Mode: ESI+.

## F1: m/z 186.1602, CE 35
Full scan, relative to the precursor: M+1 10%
100.076 : 100 = C5H10NO+ (loss of C4H10N2), 58.066 : 54 = C3H8N+, 127.124 : 45 = C7H15N2+ (loss of C2H5NO), 70.066 : 37 = C4H8N+, 84.081 : 32 = C5H10N+, 143.118 : 32 = C7H15N2O+ (loss of C2H5N), 129.103 : 26 = C6H13N2O+ (loss of C3H7N), 72.081 : 11 = C4H10N+, 186.161 : 11 = C9H20N3O+ precursor, 72.045 : 4, 96.081 : 2
Which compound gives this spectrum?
C9H20N3O+; most likely C9H19N3O as [M+H]+. No structure assigned. Confidence 0.77. It comes off at 400 s.

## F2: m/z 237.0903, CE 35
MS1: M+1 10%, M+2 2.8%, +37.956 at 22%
56.050 : 100 = C3H6N+, 102.056 : 28 = C4H8NO2+, 136.043 : 27 = C4H10NO2S+, 237.091 : 18 = C8H17N2O4S+ precursor, 74.060 : 7 = C3H8NO+, 90.038 : 6 = C3H8NS+, 99.890 : 5, 96.042 : 4, 112.881 : 4
Identity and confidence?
C8H17N2O4S+; most likely C8H16N2O4S as [M+H]+. No structure assigned. Confidence 0.96. It comes off at 412 s.
Chance of each structure for C8H16N2O4S [M+H]+: homolanthionine, NC(CCSCCC(N)C(=O)O)C(=O)O: 0.46 | something else: 0.54

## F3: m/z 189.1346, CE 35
84.081 : 100 = C5H10N+, 72.081 : 97 = C4H10N+, 172.098 : 46, 129.103 : 31 = C6H13N2O+ (loss of CH4N2O), 154.087 : 29, 100.040 : 20 = C4H6NO2+ (loss of C3H11N3), 130.087 : 15 = C6H12NO2+ (loss of CH5N3), 101.024 : 15, 73.029 : 9 = C3H5O2+, 70.066 : 8 = C4H8N+, 171.114 : 8, 126.092 : 6, 84.045 : 5 = C4H6NO+, 55.055 : 5 = C4H7+, 147.114 : 4 = C6H15N2O2+ (loss of CH2N2), 72.045 : 4, 112.040 : 4, 125.060 : 3, 56.050 : 2, 55.018 : 2
Identity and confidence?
The ion is C7H17N4O2+. Confidence 0.96. It comes off at 383 s.

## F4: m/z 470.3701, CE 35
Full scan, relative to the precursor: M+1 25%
470.372 : 100 = C24H48N5O4+ precursor, 114.092 : 26 = C6H12NO+, 227.176 : 18 = C12H23N2O2+, 209.166 : 8 = C12H21N2O+, 357.288 : 7 = C18H37N4O3+, 96.081 : 6 = C6H10N+, 340.260 : 5 = C18H34N3O3+, 244.203 : 5 = C12H26N3O2+, 452.361 : 5 = C24H46N5O3+ (loss of H2O), 453.345 : 4 = C24H45N4O4+ (loss of NH3), 137.046 : 4 = C5H5N4O+, 322.251 : 3 = C18H32N3O2+, 356.222 : 3, 368.665 : 3, 181.119 : 3 = C6H17N2O4+, 376.853 : 3, 321.795 : 3, 77.108 : 3, 137.163 : 3
What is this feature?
The ion is C24H48N5O4+. Class: Carboxylic acids and derivatives. Confidence 0.99. It comes off at 382 s.

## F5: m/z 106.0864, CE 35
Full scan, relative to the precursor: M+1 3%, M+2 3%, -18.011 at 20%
70.066 : 100 = C4H8N+ (loss of 2 H2O), 88.076 : 79 = C4H10NO+ (loss of H2O), 106.087 : 77 = C4H12NO2+ precursor, 78.048 : 10, 95.856 : 10, 67.964 : 9
What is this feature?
Diethanolamine, OCCNCCO; C4H11NO2, [M+H]+. No standard was run. Confidence 0.93. It comes off at 403 s.
Chance of each structure for C4H11NO2 [M+H]+: Diethanolamine, OCCNCCO: 0.93 | something else: 0.07

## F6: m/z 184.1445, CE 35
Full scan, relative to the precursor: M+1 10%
100.076 : 100 = C5H10NO+ (loss of C4H8N2), 85.077 : 97 = C4H9N2+ (loss of C5H9NO), 184.145 : 68 = C9H18N3O+ precursor, 58.065 : 8 = C3H8N+, 80.050 : 8 = C5H6N+, 72.045 : 7 = C3H6NO+, 84.081 : 6 = C5H10N+, 67.942 : 4, 101.020 : 3, 176.178 : 3, 110.060 : 3
What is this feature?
The ion is C9H18N3O+. Confidence 0.99. It comes off at 373 s.

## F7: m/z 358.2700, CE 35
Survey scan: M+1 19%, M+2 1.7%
358.271 : 100 = C18H36N3O4+ precursor, 114.092 : 63 = C6H12NO+, 228.160 : 30 = C12H22NO3+, 245.187 : 18 = C12H25N2O3+, 227.176 : 13 = C12H23N2O2+, 96.081 : 13 = C6H10N+, 341.245 : 13 = C18H33N2O4+ (loss of NH3), 116.053 : 11, 132.102 : 10 = C6H14NO2+, 69.070 : 7 = C5H9+, 88.022 : 6, 340.261 : 5 = C18H34N3O3+ (loss of H2O), 209.166 : 4 = C12H21N2O+, 113.108 : 4 = C6H13N2+, 79.055 : 4 = C6H7+, 332.346 : 3, 95.006 : 3, 229.974 : 3, 84.081 : 3 = C5H10N+, 350.299 : 3
Annotation?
The ion is C18H36N3O4+. Confidence 1.00. It comes off at 372 s.

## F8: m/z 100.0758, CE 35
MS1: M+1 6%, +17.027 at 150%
100.076 : 100 = C5H10NO+ precursor, 58.065 : 12 = C3H8N+ (loss of C2H2O), 72.045 : 9 = C3H6NO+ (loss of C2H4), 55.054 : 6 = C4H7+ (loss of CH3NO)
What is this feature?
The ion is C5H10NO+. May be an in-source fragment. Confidence 1.00. It comes off at 406 s.

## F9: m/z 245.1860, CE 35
70.066 : 100 = C4H8N+, 114.092 : 13 = C6H12NO+, 245.187 : 7 = C12H25N2O3+ precursor, 228.160 : 7 = C12H22NO3+ (loss of NH3), 69.070 : 2
Which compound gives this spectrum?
C12H25N2O3+; most likely C12H24N2O3 as [M+H]+. No structure assigned. Confidence 0.97. It comes off at 374 s.

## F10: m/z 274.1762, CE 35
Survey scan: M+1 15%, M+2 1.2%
100.076 : 100 = C5H10NO+, 274.177 : 81 = C12H24N3O4+ precursor, 158.082 : 68 = C7H12NO3+, 140.071 : 19 = C7H10NO2+, 112.040 : 10 = C5H6NO2+, 72.045 : 7 = C3H6NO+, 101.024 : 5 = C4H5O3+, 58.066 : 5 = C3H8N+, 84.045 : 4 = C4H6NO+, 256.166 : 4, 112.076 : 3, 257.151 : 3
Annotation?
C12H24N3O4+; most likely C12H23N3O4 as [M+H]+. No structure assigned. Confidence 0.97. It comes off at 383 s.
Chance of each structure for C12H23N3O4 [M+H]+: CC(=O)NCCCNCCCNC(=O)CCC(=O)O (in silico): 0.20 | something else: 0.80

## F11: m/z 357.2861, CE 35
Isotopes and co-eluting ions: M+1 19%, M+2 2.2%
357.288 : 100 = C18H37N4O3+ precursor, 114.092 : 53 = C6H12NO+, 227.176 : 27 = C12H23N2O2+, 244.203 : 16 = C12H26N3O2+, 96.081 : 15 = C6H10N+, 131.118 : 12 = C6H15N2O+, 340.261 : 7 = C18H34N3O3+ (loss of NH3), 209.166 : 5 = C12H21N2O+, 113.108 : 5 = C6H13N2+, 69.070 : 4 = C5H9+, 79.055 : 3 = C6H7+, 339.277 : 3 = C18H35N4O2+ (loss of H2O), 226.192 : 3 = C12H24N3O+, 230.110 : 2, 91.860 : 2, 158.080 : 2, 57.968 : 2
What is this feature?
The ion is C18H37N4O3+. Confidence 1.00. It comes off at 385 s.

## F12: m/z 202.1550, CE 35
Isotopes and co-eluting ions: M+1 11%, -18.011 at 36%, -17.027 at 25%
100.076 : 100 = C5H10NO+, 102.092 : 50 = C5H12NO+, 202.156 : 27 = C9H20N3O2+ precursor, 86.060 : 19 = C4H8NO+, 116.982 : 15, 169.949 : 14, 166.013 : 14
Annotation?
The ion is C9H20N3O2+. Confidence 0.98. It comes off at 405 s.

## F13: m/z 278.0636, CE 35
98.985 : 100 = H4O4P+, 59.050 : 81 = C3H7O+, 103.076 : 62 = C5H11O2+, 71.086 : 30 = C5H11+, 85.029 : 29 = C4H5O2+, 57.070 : 28 = C4H9+, 109.029 : 23 = C6H5O2+, 127.040 : 22 = C6H7O3+, 85.102 : 21 = C6H13+, 116.011 : 15, 97.029 : 14 = C5H5O2+, 121.086 : 11 = C5H13O3+, 145.050 : 11 = C6H9O4+, 81.034 : 6 = C5H5O+, 69.034 : 5 = C4H5O+, 99.044 : 5 = C5H7O2+, 243.027 : 4, 61.029 : 4, 225.016 : 3
What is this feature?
C6H17NO9P+; most likely C6H13O9P as [M+NH4]+. No structure assigned. Confidence 0.99. It comes off at 380 s.
Chance of each structure for C6H13O9P [M+NH4]+: Glucose 6-phosphate, O=P(O)(O)OCC1OC(O)C(O)C(O)C1O: 0.46 | something else: 0.54

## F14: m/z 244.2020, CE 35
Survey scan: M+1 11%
114.092 : 100 = C6H12NO+, 244.203 : 62 = C12H26N3O2+ precursor, 227.176 : 35 = C12H23N2O2+ (loss of NH3), 131.119 : 25 = C6H15N2O+, 69.070 : 14 = C5H9+, 96.081 : 10 = C6H10N+, 58.065 : 9 = C3H8N+, 79.055 : 8 = C6H7+, 72.081 : 6 = C4H10N+, 158.081 : 6, 127.123 : 6 = C7H15N2+, 84.081 : 5 = C5H10N+, 140.071 : 5, 71.086 : 4 = C5H11+, 70.066 : 4, 97.065 : 3, 113.108 : 3, 101.025 : 3
What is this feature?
The ion is C12H26N3O2+. Confidence 1.00. It comes off at 393 s.

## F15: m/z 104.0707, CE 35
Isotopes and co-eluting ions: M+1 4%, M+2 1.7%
87.045 : 100 = C4H7O2+ (loss of NH3), 69.034 : 43 = C4H5O+ (loss of H2O + NH3), 56.050 : 28 = C3H6N+ (loss of CH4O2), 86.060 : 22 = C4H8NO+ (loss of H2O), 63.023 : 11, 75.961 : 11
Identity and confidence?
The ion is C4H10NO2+. Confidence 1.00. It comes off at 380 s.

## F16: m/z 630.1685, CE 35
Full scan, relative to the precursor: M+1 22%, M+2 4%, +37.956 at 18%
283.106 : 100, 266.080 : 45, 136.062 : 44 = C5H6N5+, 72.081 : 34 = C4H10N+, 348.072 : 13, 150.092 : 8, 248.069 : 8, 168.103 : 7, 84.081 : 6 = C5H10N+, 250.094 : 5, 70.066 : 3, 97.029 : 2
Identity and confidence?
C19H34N7O13P2+; most likely C19H33N7O13P2 as [M+H]+. No structure assigned. Confidence 0.92. It comes off at 404 s.
Chance of each structure for C19H33N7O13P2 [M+H]+: NCCCCNC1OC(COP(=O)(O)OP(=O)(O)OCC2OC(n3cnc4c(N)ncnc43)C(O)C2O)C(O)C1O (in silico): 0.14 | NCCCCNCC(=O)C(O)C(O)COP(=O)(O)OP(=O)(O)OCC1OC(n2cnc3c(N)ncnc32)C(O)C1O (in silico): 0.03 | something else: 0.83

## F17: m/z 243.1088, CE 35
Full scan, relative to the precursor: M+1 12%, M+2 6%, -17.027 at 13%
110.072 : 100 = C5H8N3+, 225.099 : 13 = C9H13N4O3+ (loss of H2O), 83.061 : 10 = C4H7N2+, 93.045 : 8 = C5H5N2+, 156.078 : 4 = C6H10N3O2+ (loss of C3H5NO2), 243.110 : 3 = C9H15N4O4+ precursor, 235.976 : 3, 55.986 : 2
Best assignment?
The ion is C9H15N4O4+. Confidence 1.00. It comes off at 369 s.

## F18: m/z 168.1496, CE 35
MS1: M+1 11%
168.150 : 100 = C9H18N3+ precursor, 84.081 : 64 = C5H10N+ (loss of C4H8N2), 56.050 : 11 = C3H6N+, 95.061 : 4 = C5H7N2+ (loss of C4H11N), 85.076 : 4 = C4H9N2+ (loss of C5H9N), 122.158 : 3, 90.920 : 3, 160.092 : 3, 72.961 : 3
What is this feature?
The ion is C9H18N3+. Confidence 1.00. It comes off at 404 s.

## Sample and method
Species: Vibrio cholerae
Mass spectrometer: Thermo Fusion Orbitrap
Material: bacterial cells
Method: hilic pos
Strain: N16961 background
This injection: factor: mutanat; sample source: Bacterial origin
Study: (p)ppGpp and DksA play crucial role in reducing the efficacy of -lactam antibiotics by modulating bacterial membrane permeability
